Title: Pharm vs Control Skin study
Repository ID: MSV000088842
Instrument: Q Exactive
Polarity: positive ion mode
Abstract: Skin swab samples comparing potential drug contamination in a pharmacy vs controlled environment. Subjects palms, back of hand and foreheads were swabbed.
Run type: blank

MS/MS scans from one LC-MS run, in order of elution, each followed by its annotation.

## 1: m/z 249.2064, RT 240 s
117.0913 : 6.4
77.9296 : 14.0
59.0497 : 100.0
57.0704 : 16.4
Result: Likely formula C13H28O4 ([M+H]+, ion C13H29O4+).
Peak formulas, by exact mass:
m/z 57.0704 C4H9+
m/z 59.0497 C3H7O+
m/z 117.0913 C6H13O2+

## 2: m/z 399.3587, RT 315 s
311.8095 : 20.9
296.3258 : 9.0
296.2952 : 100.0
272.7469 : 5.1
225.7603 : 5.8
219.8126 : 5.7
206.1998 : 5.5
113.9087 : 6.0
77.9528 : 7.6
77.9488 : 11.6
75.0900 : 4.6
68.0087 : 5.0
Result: Likely formula C23H46N2O3 ([M+H]+, ion C23H47N2O3+). Class: Carboxylic acids and derivatives.
Peak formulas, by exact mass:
m/z 296.2952 C19H38NO+
Candidates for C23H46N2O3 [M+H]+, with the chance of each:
0.37 pendecamaine, CCCCCCCCCCCCCCCC(=O)NCCC[N+](C)(C)CC(=O)[O-]
0.63 something else

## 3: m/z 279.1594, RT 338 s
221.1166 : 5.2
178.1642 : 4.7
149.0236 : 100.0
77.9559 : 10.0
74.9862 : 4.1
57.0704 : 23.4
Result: Likely formula C16H22O4 ([M+H]+, ion C16H23O4+).
Peak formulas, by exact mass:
m/z 57.0704 C4H9+
m/z 149.0236 C8H5O3+
m/z 221.1166 C13H17O3+
Candidates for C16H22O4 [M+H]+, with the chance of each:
0.30 Dibutyl phthalate, CCCCOC(=O)c1ccccc1C(=O)OCCCC
0.15 Diisobutyl phthalate, CC(C)COC(=O)c1ccccc1C(=O)OCC(C)C
0.05 MEHP, CCCCC(CC)COC(=O)c1ccccc1C(=O)O
0.50 something else

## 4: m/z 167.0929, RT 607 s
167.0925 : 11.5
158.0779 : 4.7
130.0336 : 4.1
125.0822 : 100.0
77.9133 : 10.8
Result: Likely formula C7H10N4O ([M+H]+, ion C7H11N4O+).
Peak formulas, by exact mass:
m/z 125.0822 C5H9N4+
m/z 167.0925 C7H11N4O+ (precursor)
Candidates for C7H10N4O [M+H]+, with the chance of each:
0.11 CC(=O)Nc1ncc(C)c(N)n1 (in silico)
0.08 CC(=O)Nc1nnc(C)c(C)n1 (in silico)
0.81 something else
